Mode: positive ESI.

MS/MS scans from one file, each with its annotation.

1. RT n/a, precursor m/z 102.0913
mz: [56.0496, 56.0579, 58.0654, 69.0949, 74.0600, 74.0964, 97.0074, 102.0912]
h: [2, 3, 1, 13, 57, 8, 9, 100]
Ion formula C5H12NO+; adduct and structure open. Class: Carboxylic acids and derivatives. Confidence 1.00.
Peaks:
  m/z 102.0912 precursor
  m/z 74.0964 C4H12N+ (CO lost)
  m/z 74.0600 C3H8NO+ (C2H4 lost)

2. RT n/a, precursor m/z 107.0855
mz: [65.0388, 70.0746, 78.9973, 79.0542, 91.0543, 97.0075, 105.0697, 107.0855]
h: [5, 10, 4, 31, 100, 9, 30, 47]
Ion formula C8H11+; adduct and structure open. Confidence 1.00.
Peaks:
  m/z 107.0855 precursor
  m/z 91.0543 C7H7+ (CH4 lost)
  m/z 79.0542 C6H7+ (C2H4 lost)
  m/z 65.0388 C5H5+ (C3H6 lost)
Candidates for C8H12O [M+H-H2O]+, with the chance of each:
  2,5-dimethylcyclohexa-2,4-dien-1-ol, CC1=CC=C(C)C(O)C1 (0.07)
  1,5-dimethylcyclohexa-2,4-dien-1-ol, CC1=CC=CC(C)(O)C1 (0.06)
  1,4-dimethylcyclohexa-2,4-dien-1-ol, CC1=CCC(C)(O)C=C1 (0.05)
  not listed (0.82)

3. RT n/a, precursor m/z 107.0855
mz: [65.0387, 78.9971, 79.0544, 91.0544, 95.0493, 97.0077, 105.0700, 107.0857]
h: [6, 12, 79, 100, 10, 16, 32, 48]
Ion formula C8H11+; adduct and structure open. Confidence 1.00.
Peaks:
  m/z 107.0857 precursor
  m/z 91.0544 C7H7+ (CH4 lost)
  m/z 79.0544 C6H7+ (C2H4 lost)
  m/z 65.0387 C5H5+ (C3H6 lost)
Candidates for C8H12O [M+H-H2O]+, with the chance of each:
  2,5-dimethylcyclohexa-2,4-dien-1-ol, CC1=CC=C(C)C(O)C1 (0.07)
  1,5-dimethylcyclohexa-2,4-dien-1-ol, CC1=CC=CC(C)(O)C1 (0.06)
  1,4-dimethylcyclohexa-2,4-dien-1-ol, CC1=CCC(C)(O)C=C1 (0.05)
  not listed (0.82)

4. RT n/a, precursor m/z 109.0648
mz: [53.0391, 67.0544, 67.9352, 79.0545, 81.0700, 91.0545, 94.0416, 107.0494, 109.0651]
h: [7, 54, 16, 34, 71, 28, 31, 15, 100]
Ion C7H9O+, likely [M+H]+ of C7H8O; structure open. Confidence 0.97.
Peaks:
  m/z 109.0651 precursor
  m/z 94.0416 C6H6O+•
  m/z 91.0545 C7H7+ (H2O lost)
  m/z 81.0700 C6H9+ (CO lost)
  m/z 79.0545 C6H7+ (CH2O lost)
  m/z 67.0544 C5H7+ (C2H2O lost)
  m/z 53.0391 C4H5+ (C3H4O lost)

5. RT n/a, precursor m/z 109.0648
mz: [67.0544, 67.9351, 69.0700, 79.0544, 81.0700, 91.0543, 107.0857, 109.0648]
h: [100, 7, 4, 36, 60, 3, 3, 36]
Ion C7H9O+, likely [M+H]+ of C7H8O; structure open. Confidence 0.97.
Peaks:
  m/z 109.0648 precursor
  m/z 81.0700 C6H9+ (CO lost)
  m/z 79.0544 C6H7+ (CH2O lost)
  m/z 67.0544 C5H7+ (C2H2O lost)

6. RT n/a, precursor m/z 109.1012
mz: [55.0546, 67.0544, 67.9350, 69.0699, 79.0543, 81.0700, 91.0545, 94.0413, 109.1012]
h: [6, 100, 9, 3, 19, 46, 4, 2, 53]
Ion formula C8H13+; adduct and structure open. Confidence 1.00.
Peaks:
  m/z 109.1012 precursor
  m/z 81.0700 C6H9+ (C2H4 lost)
  m/z 79.0543 C6H7+ (C2H6 lost)
  m/z 67.0544 C5H7+ (C3H6 lost)
  m/z 55.0546 C4H7+ (C4H6 lost)

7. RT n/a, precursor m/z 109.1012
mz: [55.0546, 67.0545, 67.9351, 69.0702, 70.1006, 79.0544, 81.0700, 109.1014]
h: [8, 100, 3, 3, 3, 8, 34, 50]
Ion formula C8H13+; adduct and structure open. Confidence 1.00.
Peaks:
  m/z 109.1014 precursor
  m/z 81.0700 C6H9+ (C2H4 lost)
  m/z 79.0544 C6H7+ (C2H6 lost)
  m/z 67.0545 C5H7+ (C3H6 lost)
  m/z 55.0546 C4H7+ (C4H6 lost)

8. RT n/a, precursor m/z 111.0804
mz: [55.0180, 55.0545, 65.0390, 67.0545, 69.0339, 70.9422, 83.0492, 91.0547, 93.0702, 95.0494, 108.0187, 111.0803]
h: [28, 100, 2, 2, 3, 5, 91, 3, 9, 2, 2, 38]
Ion formula C7H11O+; adduct and structure open. Confidence 1.00.
Peaks:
  m/z 111.0803 precursor
  m/z 93.0702 C7H9+ (H2O lost)
  m/z 83.0492 C5H7O+ (C2H4 lost)
  m/z 55.0545 C4H7+ (C3H4O lost)
  m/z 55.0180 C3H3O+ (C4H8 lost)

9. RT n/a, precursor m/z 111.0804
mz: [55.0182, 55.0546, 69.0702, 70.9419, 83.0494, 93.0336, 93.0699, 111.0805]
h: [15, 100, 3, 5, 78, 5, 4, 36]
Ion formula C7H11O+; adduct and structure open. Confidence 1.00.
Peaks:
  m/z 111.0805 precursor
  m/z 93.0699 C7H9+ (H2O lost)
  m/z 83.0494 C5H7O+ (C2H4 lost)
  m/z 55.0546 C4H7+ (C3H4O lost)
  m/z 55.0182 C3H3O+ (C4H8 lost)

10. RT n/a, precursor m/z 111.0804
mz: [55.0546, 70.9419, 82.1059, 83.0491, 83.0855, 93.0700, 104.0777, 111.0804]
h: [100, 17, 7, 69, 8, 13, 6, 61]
Ion formula C7H11O+; adduct and structure open. Confidence 1.00.
Peaks:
  m/z 111.0804 precursor
  m/z 93.0700 C7H9+ (H2O lost)
  m/z 83.0855 C6H11+ (CO lost)
  m/z 83.0491 C5H7O+ (C2H4 lost)
  m/z 55.0546 C4H7+ (C3H4O lost)

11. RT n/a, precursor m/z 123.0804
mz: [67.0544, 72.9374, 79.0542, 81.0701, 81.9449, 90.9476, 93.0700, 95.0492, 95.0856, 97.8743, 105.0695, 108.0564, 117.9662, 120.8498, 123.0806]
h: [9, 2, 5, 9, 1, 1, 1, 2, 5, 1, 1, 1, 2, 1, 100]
Ion C8H11O+, likely [M+H]+ of C8H10O; structure open. Confidence 0.96.
Peaks:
  m/z 123.0806 precursor
  m/z 105.0695 C8H9+ (H2O lost)
  m/z 95.0856 C7H11+ (CO lost)
  m/z 95.0492 C6H7O+ (C2H4 lost)
  m/z 93.0700 C7H9+ (CH2O lost)
  m/z 81.0701 C6H9+ (C2H2O lost)
  m/z 79.0542 C6H7+ (C2H4O lost)
  m/z 67.0544 C5H7+ (C3H4O lost)
Candidates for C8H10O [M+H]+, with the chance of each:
  4-Ethylphenol, CCc1ccc(O)cc1 (0.14)
  1-Phenylethanol, CC(O)c1ccccc1 (0.07)
  2-Ethylphenol, CCc1ccccc1O (0.04)
  2-Methylbenzyl alcohol, Cc1ccccc1CO (0.03)
  not listed (0.72)

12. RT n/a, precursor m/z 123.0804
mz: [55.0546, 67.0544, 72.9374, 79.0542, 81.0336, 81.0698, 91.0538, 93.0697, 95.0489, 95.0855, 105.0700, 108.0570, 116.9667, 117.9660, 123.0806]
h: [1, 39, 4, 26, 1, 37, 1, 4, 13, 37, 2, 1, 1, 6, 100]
Ion formula C8H11O+; adduct and structure open. Confidence 1.00.
Peaks:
  m/z 123.0806 precursor
  m/z 105.0700 C8H9+ (H2O lost)
  m/z 95.0855 C7H11+ (CO lost)
  m/z 95.0489 C6H7O+ (C2H4 lost)
  m/z 93.0697 C7H9+ (CH2O lost)
  m/z 81.0698 C6H9+ (C2H2O lost)
  m/z 79.0542 C6H7+ (C2H4O lost)
  m/z 67.0544 C5H7+ (C3H4O lost)

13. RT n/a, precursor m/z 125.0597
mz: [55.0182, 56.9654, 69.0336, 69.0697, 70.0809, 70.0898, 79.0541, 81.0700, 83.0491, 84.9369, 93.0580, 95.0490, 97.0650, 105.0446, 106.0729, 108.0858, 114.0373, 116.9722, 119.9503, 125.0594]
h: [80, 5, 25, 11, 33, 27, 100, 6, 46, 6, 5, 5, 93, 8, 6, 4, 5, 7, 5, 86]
Ion formula C7H9O2+; adduct and structure open. Confidence 1.00.
Peaks:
  m/z 125.0594 precursor
  m/z 97.0650 C6H9O+ (CO lost)
  m/z 95.0490 C6H7O+ (CH2O lost)
  m/z 83.0491 C5H7O+ (C2H2O lost)
  m/z 81.0700 C6H9+ (CO2 lost)
  m/z 79.0541 C6H7+ (CH2O2 lost)
  m/z 69.0697 C5H9+ (C2O2 lost)
  m/z 69.0336 C4H5O+ (C3H4O lost)
  m/z 55.0182 C3H3O+ (C4H6O lost)

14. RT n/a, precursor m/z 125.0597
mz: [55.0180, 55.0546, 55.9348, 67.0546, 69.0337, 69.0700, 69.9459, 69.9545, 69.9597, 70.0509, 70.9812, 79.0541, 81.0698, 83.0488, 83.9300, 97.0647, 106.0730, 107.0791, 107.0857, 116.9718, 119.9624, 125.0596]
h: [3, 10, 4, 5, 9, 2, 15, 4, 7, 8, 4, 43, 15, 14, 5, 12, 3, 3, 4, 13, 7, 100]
Ion formula C7H9O2+; adduct and structure open. Confidence 0.99.
Peaks:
  m/z 125.0596 precursor
  m/z 97.0647 C6H9O+ (CO lost)
  m/z 83.0488 C5H7O+ (C2H2O lost)
  m/z 81.0698 C6H9+ (CO2 lost)
  m/z 79.0541 C6H7+ (CH2O2 lost)
  m/z 69.0700 C5H9+ (C2O2 lost)
  m/z 69.0337 C4H5O+ (C3H4O lost)
  m/z 67.0546 C5H7+ (C2H2O2 lost)
  m/z 55.0546 C4H7+ (C3H2O2 lost)
  m/z 55.0180 C3H3O+ (C4H6O lost)

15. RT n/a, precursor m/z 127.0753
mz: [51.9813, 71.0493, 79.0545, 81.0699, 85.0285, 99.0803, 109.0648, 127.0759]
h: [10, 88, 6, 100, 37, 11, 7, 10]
Ion formula C7H11O2+; adduct and structure open. Confidence 1.00.
Peaks:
  m/z 127.0759 precursor
  m/z 109.0648 C7H9O+ (H2O lost)
  m/z 99.0803 C6H11O+ (CO lost)
  m/z 85.0285 C4H5O2+ (C3H6 lost)
  m/z 81.0699 C6H9+ (CH2O2 lost)
  m/z 79.0545 C6H7+ (CH4O2 lost)
  m/z 71.0493 C4H7O+ (C3H4O lost)

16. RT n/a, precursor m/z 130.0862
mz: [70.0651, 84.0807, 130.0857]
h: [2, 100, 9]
Ion C6H12NO2+, likely [M+H]+ of C6H11NO2; structure open. Class: Carboxylic acids and derivatives. Confidence 0.97.
Peaks:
  m/z 130.0857 precursor
  m/z 84.0807 C5H10N+ (CH2O2 lost)

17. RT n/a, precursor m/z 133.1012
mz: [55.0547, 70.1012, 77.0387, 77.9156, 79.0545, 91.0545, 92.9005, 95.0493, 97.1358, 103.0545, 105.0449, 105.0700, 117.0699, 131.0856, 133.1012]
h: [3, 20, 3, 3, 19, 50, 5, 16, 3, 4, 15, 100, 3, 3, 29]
Ion formula C10H13+; adduct and structure open. Class: Benzene and substituted derivatives. Confidence 1.00.
Peaks:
  m/z 133.1012 precursor
  m/z 105.0700 C8H9+ (C2H4 lost)
  m/z 103.0545 C8H7+ (C2H6 lost)
  m/z 91.0545 C7H7+ (C3H6 lost)
  m/z 79.0545 C6H7+ (C4H6 lost)

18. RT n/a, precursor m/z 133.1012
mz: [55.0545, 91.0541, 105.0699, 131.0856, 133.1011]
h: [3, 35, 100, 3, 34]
Ion formula C10H13+; adduct and structure open. Confidence 1.00.
Peaks:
  m/z 133.1011 precursor
  m/z 105.0699 C8H9+ (C2H4 lost)
  m/z 91.0541 C7H7+ (C3H6 lost)

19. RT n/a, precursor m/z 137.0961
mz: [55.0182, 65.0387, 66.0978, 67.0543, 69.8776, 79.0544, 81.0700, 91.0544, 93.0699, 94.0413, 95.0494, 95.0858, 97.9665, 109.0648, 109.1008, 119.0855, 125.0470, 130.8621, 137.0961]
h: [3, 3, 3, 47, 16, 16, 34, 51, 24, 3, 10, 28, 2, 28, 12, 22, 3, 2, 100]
Ion formula C9H13O+; adduct and structure open. Confidence 1.00.
Peaks:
  m/z 137.0961 precursor
  m/z 119.0855 C9H11+ (H2O lost)
  m/z 109.1008 C8H13+ (CO lost)
  m/z 109.0648 C7H9O+ (C2H4 lost)
  m/z 95.0858 C7H11+ (C2H2O lost)
  m/z 95.0494 C6H7O+ (C3H6 lost)
  m/z 93.0699 C7H9+ (C2H4O lost)
  m/z 91.0544 C7H7+ (C2H6O lost)
  m/z 81.0700 C6H9+ (C3H4O lost)
  m/z 79.0544 C6H7+ (C3H6O lost)
  m/z 67.0543 C5H7+ (C4H6O lost)
  m/z 65.0387 C5H5+ (C4H8O lost)
  m/z 55.0182 C3H3O+ (C6H10 lost)

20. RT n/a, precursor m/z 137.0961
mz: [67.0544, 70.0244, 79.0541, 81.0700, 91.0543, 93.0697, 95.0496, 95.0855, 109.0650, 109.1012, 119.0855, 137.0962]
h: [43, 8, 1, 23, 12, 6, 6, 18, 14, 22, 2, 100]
Ion formula C9H13O+; adduct and structure open. Confidence 1.00.
Peaks:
  m/z 137.0962 precursor
  m/z 119.0855 C9H11+ (H2O lost)
  m/z 109.1012 C8H13+ (CO lost)
  m/z 109.0650 C7H9O+ (C2H4 lost)
  m/z 95.0855 C7H11+ (C2H2O lost)
  m/z 95.0496 C6H7O+ (C3H6 lost)
  m/z 93.0697 C7H9+ (C2H4O lost)
  m/z 91.0543 C7H7+ (C2H6O lost)
  m/z 81.0700 C6H9+ (C3H4O lost)
  m/z 67.0544 C5H7+ (C4H6O lost)
